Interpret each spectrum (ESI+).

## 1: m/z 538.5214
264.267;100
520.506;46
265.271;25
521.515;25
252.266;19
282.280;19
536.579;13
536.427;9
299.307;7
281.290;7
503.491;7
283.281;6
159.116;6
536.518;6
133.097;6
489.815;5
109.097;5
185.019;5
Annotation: [M+H]+ of Cer 18:1;O2/16:0, C34H67NO3 (rule-based lipid annotation). Observed at 589 s.

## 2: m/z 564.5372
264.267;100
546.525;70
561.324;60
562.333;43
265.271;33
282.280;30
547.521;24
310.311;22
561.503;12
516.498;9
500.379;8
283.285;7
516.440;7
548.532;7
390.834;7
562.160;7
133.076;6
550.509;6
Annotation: Fragments are those of a ceramide. Mass fits Cer 18:1;O2/18:1, C36H69NO3, as [M+H]+. Observed at 595 s.

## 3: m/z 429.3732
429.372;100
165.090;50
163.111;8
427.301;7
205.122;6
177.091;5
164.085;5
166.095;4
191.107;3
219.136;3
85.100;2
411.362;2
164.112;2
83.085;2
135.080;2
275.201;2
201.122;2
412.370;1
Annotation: Ion formula C29H49O2+; adduct and structure open. Class: Prenol lipids. Estimated probability 0.96. Observed at 582 s.

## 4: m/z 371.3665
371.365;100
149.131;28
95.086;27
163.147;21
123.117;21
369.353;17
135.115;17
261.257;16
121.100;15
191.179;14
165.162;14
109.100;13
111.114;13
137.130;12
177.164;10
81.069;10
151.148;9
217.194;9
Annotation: Ion formula C27H47+; adduct and structure open. Estimated probability 0.99. Observed at 579 s.

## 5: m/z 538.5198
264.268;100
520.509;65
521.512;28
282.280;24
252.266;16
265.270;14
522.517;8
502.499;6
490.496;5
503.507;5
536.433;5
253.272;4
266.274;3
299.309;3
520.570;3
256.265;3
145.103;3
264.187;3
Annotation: [M+H]+ of Cer 18:1;O2/16:0, C34H67NO3 (rule-based lipid annotation). Double-bond positions are not determined. Observed at 594 s.

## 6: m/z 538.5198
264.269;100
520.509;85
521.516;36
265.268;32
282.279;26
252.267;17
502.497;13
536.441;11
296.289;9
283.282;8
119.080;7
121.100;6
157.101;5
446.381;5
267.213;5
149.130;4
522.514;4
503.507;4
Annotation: Cer 18:1;O2/16:0, C34H67NO3, [M+H]+; ceramide by its class-specific fragments. Observed at 593 s.

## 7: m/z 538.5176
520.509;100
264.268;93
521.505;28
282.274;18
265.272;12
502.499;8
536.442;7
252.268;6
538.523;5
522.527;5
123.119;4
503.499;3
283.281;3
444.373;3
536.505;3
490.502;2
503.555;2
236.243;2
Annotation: [M+H]+ of Cer 18:1;O2/16:0, C34H67NO3; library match, given at the level the spectrum supports. (ceramide). Observed at 595 s.

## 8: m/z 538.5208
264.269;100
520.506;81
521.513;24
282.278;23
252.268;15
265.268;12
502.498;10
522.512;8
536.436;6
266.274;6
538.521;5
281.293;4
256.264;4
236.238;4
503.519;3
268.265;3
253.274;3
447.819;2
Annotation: Lipid: Cer 18:1;O2/16:0 (C34H67NO3, [M+H]+). Observed at 594 s.

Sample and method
Source: Homo sapiens
MS platform: maXis impact HD
Study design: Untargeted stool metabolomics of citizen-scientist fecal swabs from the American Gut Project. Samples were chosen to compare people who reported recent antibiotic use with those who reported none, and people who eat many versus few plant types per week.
Extract: 90% ethanol-water
Material: stool (fecal swab)
Method: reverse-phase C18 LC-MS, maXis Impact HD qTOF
Dataset: American Gut Phase 1 - Metabolomics
Keywords: human, stool, fecal, metabolome
MassIVE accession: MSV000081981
